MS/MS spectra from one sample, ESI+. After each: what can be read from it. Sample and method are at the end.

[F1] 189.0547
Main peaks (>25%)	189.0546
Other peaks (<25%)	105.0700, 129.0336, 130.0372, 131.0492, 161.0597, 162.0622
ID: No annotation. Retention 2.4 min.

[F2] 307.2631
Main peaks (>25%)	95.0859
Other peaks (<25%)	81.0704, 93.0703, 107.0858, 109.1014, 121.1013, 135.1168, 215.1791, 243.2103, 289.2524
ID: Level 3: C20H34O2 | [M+H]+ | FA 18:3 ethyl ester or isomer. Alternative with the same formula: FA 20:3. Retention 5.2 min.
Fragment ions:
  m/z 243.2103 C18H27+
  m/z 109.1014 C8H13+
  m/z 107.0858 C8H11+
  m/z 95.0859 C7H11+
  m/z 93.0703 C7H9+
  m/z 81.0704 C6H9+

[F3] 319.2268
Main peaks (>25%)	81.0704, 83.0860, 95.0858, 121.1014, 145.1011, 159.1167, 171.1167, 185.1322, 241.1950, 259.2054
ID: C20H31O3+ fits the precursor and fragments; [M+H]+ of C20H30O3. Structure not assigned. Retention 4.1 min.
Fragment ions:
  m/z 259.2054 C18H27O+
  m/z 241.1950 C18H25+
  m/z 185.1322 C14H17+
  m/z 171.1167 C13H15+
  m/z 159.1167 C12H15+
  m/z 145.1011 C11H13+
  m/z 95.0858 C7H11+
  m/z 83.0860 C6H11+
  m/z 81.0704 C6H9+

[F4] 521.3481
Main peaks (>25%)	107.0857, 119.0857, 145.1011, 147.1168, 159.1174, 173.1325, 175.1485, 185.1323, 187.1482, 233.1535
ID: Formula C30H48O7, ion [M+H]+. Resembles Platicodigenin (CC1(C)CCC2(C(=O)O)C(O)CC3(C)C(=CCC4C5(C)CC(O)C(O)C(CO)(CO)C5CCC43C)C2C1) but not peak for peak; possibly an isomer. Retention 3.5 min.
Fragment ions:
  m/z 187.1482 C14H19+
  m/z 185.1323 C14H17+
  m/z 175.1485 C13H19+
  m/z 173.1325 C13H17+
  m/z 159.1174 C12H15+
  m/z 145.1011 C11H13+
  m/z 119.0857 C9H11+
  m/z 107.0857 C8H11+

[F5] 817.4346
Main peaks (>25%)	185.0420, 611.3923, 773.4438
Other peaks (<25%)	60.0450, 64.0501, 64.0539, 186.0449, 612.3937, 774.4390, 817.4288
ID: Tentative: Hexopyranose, 1-O-[3-[(6-deoxyhexopyranosyl)oxy]-27-hydroxy-27,28-dioxours-12-en-28-yl]- (C42H66O14, [M+Na]+), CC1CCC2(C(=O)OC3OC(CO)C(O)C(O)C3O)CCC3(C(=O)O)C(=CCC4C5(C)CCC(OC6OC(C)C(O)C(O)C6O)C(C)(C)C5CCC43C)C2C1C, or a close isomer. The isomer CC1OC(OC2CCC3(C)C(CCC4(C)C3CC=C3C5CC(C)(C)CCC5(C(=O)OC5OC(CO)C(O)C(O)C5O)CCC34C(=O)O)C2(C)C)C(O)C(O)C1O fits about as well. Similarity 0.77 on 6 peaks. Retention 3.2 min.
Fragment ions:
  m/z 817.4288 C42H66NaO14+ precursor
  m/z 773.4438 C41H66NaO12+
  m/z 611.3923 C35H56NaO7+
  m/z 185.0420 C6H10NaO5+

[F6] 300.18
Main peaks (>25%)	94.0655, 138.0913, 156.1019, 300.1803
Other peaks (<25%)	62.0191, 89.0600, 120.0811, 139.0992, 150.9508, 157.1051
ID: Neutral formula C15H25NO5 ([M+H]+); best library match Rinderine, SMILES C(OC(=O)C(O)(C(C)C)C(C)O)C1=CCN2CCC(O)C12. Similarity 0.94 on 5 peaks. Retention 1.2 min.
Fragment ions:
  m/z 300.1803 C15H26NO5+ precursor
  m/z 156.1019 C8H14NO2+
  m/z 138.0913 C8H12NO+
  m/z 120.0811 C8H10N+
  m/z 94.0655 C6H8N+

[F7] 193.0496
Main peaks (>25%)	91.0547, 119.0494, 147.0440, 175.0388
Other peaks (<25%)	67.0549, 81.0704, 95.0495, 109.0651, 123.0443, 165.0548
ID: [M+H]+ of C10H8O4. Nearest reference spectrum 4-Methylesculetin, Cc1cc(=O)oc2cc(O)c(O)cc12; the fit is partial, so an isomer is as likely. Could also be 1,3,6,8-Tetrahydroxynaphthalene (Oc1cc(O)c2c(O)cc(O)cc2c1). Retention 1.1 min.
Fragment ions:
  m/z 175.0388 C10H7O3+
  m/z 165.0548 C9H9O3+
  m/z 147.0440 C9H7O2+
  m/z 123.0443 C7H7O2+
  m/z 119.0494 C8H7O+
  m/z 109.0651 C7H9O+
  m/z 95.0495 C6H7O+
  m/z 91.0547 C7H7+

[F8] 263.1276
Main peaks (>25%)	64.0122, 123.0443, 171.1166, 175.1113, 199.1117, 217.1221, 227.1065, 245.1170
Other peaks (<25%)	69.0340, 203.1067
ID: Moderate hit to Psilostachyin B, C=C1C(=O)OC2C1CCC(C)=C1CCC(=O)OC12C; C15H18O4 as [M+H]+. The formula is firmer than the structure. Alternative with the same formula: CC1C(=O)OC2C3=C(CO)C(=O)C=CC3(C)CCC12. Retention 2.5 min.
Fragment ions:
  m/z 245.1170 C15H17O3+
  m/z 227.1065 C15H15O2+
  m/z 217.1221 C14H17O2+
  m/z 203.1067 C13H15O2+
  m/z 199.1117 C14H15O+
  m/z 175.1113 C12H15O+
  m/z 171.1166 C13H15+

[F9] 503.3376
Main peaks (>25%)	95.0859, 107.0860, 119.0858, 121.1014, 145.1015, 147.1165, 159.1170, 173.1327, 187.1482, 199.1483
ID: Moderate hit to ilexgeninA, CC1CCC2(C(=O)O)CCC3(C)C(=CCC4C5(C)CCC(O)C(C)(C(=O)O)C5CCC43C)C2C1(C)O; C30H46O6 as [M+H]+. The formula is firmer than the structure. Retention 4.3 min.
Fragment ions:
  m/z 199.1483 C15H19+
  m/z 187.1482 C14H19+
  m/z 173.1327 C13H17+
  m/z 159.1170 C12H15+
  m/z 145.1015 C11H13+
  m/z 119.0858 C9H11+
  m/z 107.0860 C8H11+
  m/z 95.0859 C7H11+

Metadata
Organism: Euphorbiaceae
MS platform: Q-Exactive Plus
Preparation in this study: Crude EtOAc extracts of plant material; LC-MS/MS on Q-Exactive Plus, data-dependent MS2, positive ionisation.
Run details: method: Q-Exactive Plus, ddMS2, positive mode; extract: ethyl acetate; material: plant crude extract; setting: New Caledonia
Title: New Caledonian Euphorbiaceae part2
